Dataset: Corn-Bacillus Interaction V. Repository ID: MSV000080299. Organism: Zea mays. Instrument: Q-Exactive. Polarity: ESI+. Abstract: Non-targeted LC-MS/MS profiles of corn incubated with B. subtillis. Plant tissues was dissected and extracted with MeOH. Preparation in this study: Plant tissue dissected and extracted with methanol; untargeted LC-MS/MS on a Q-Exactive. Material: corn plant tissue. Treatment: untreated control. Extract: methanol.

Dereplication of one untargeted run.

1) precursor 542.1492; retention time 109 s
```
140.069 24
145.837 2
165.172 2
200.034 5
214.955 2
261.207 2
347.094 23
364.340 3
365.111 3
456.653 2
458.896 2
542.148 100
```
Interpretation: C21H29NNaO14+; most likely C21H29NO14 as [M+Na]+. No structure assigned. This ion alone may not settle the call.
Annotated peaks: 542.148 C21H29NNaO14+ (precursor) | 365.111 C17H19NO8+• | 347.094 C12H20NaO10+ | 200.034 C11H6NO3+ | 140.069 C5H11NNaO2+

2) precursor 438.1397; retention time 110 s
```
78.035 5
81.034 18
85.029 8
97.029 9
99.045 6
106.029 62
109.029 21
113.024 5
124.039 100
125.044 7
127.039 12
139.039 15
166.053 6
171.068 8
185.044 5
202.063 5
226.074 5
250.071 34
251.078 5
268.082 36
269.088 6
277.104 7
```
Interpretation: Composition C20H24NO10+; not identified further. Class: Organooxygen compounds.
Annotated peaks: 268.082 C12H14NO6+ | 250.071 C12H12NO5+ | 185.044 C8H9O5+ | 139.039 C7H7O3+ | 127.039 C6H7O3+ | 124.039 C6H6NO2+ | 113.024 C5H5O3+ | 109.029 C6H5O2+ | 106.029 C6H4NO+ | 99.045 C5H7O2+ | 97.029 C5H5O2+ | 85.029 C4H5O2+ | 81.034 C5H5O+ | 78.035 C5H4N+

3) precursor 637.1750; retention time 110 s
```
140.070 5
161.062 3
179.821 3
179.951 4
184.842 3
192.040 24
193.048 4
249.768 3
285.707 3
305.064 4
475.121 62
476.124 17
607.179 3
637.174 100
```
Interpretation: C27H34NaO16+; most likely C27H34O16 as [M+Na]+. No structure assigned.
Annotated peaks: 637.174 C27H34NaO16+ (precursor) | 475.121 C21H24NaO11+ | 193.048 C8H10NaO4+ | 192.040 C8H9NaO4+•

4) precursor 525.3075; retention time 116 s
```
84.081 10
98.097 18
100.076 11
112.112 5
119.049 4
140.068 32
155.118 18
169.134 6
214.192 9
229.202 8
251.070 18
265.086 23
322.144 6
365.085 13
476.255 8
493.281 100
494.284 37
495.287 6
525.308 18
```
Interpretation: C29H41N4O5+; most likely C29H40N4O5 as [M+H]+. No structure assigned.
Annotated peaks: 525.308 C29H41N4O5+ (precursor) | 493.281 C28H37N4O4+ loss of CH4O | 476.255 C28H34N3O4+ loss of CH7NO | 322.144 C20H20NO3+ | 265.086 C17H13O3+ | 251.070 C16H11O3+ | 229.202 C11H25N4O+ | 214.192 C11H24N3O+ | 169.134 C9H17N2O+ | 155.118 C8H15N2O+ | 119.049 C8H7O+ | 112.112 C7H14N+ | 100.076 C5H10NO+ | 98.097 C6H12N+ | 84.081 C5H10N+

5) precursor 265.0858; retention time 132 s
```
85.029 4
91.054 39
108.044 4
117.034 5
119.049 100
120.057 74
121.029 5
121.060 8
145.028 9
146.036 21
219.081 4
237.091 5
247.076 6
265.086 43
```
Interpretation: Composition C17H13O3+; not identified further.
Annotated peaks: 265.086 C17H13O3+ (precursor) | 247.076 C17H11O2+ loss of H2O | 237.091 C16H13O2+ loss of CO | 219.081 C16H11O+ loss of CH2O2 | 146.036 C9H6O2+• | 145.028 C9H5O2+ | 121.029 C7H5O2+ | 120.057 C8H8O+• | 119.049 C8H7O+ | 117.034 C8H5O+ | 91.054 C7H7+ | 85.029 C4H5O2+

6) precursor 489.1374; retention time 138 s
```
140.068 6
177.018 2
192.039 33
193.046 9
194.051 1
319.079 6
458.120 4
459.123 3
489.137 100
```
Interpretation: C22H26NaO11+; most likely C22H26O11 as [M+Na]+. No structure assigned.
Annotated peaks: 489.137 C22H26NaO11+ (precursor) | 458.120 C21H23NaO10+• | 319.079 C14H16NaO7+ | 193.046 C8H10NaO4+ | 192.039 C8H9NaO4+• | 177.018 C9H5O4+

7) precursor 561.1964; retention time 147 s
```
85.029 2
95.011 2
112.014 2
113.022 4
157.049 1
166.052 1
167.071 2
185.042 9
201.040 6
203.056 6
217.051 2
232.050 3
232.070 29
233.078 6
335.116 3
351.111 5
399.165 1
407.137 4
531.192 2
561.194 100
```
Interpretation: C26H34NaO12+; most likely C26H34O12 as [M+Na]+. No structure assigned.
Annotated peaks: 561.194 C26H34NaO12+ (precursor) | 399.165 C19H27O9+ | 233.078 C11H14NaO4+ | 232.070 C11H13NaO4+• | 203.056 C8H11O6+ | 201.040 C8H9O6+ | 185.042 C6H10NaO5+ | 157.049 C7H9O4+ | 95.011 C3H4NaO2+ | 85.029 C4H5O2+

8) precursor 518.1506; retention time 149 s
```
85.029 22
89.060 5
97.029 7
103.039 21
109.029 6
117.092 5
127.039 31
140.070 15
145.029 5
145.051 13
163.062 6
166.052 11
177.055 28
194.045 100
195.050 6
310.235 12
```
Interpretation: C21H28NO14+; most likely C21H27NO14 as [M+H]+. No structure assigned.
Annotated peaks: 194.045 C9H8NO4+ | 177.055 C10H9O3+ | 145.051 C9H7NO+• | 145.029 C9H5O2+ | 140.070 C7H10NO2+ | 127.039 C6H7O3+ | 109.029 C6H5O2+ | 103.039 C4H7O3+ | 97.029 C5H5O2+ | 89.060 C4H9O2+ | 85.029 C4H5O2+
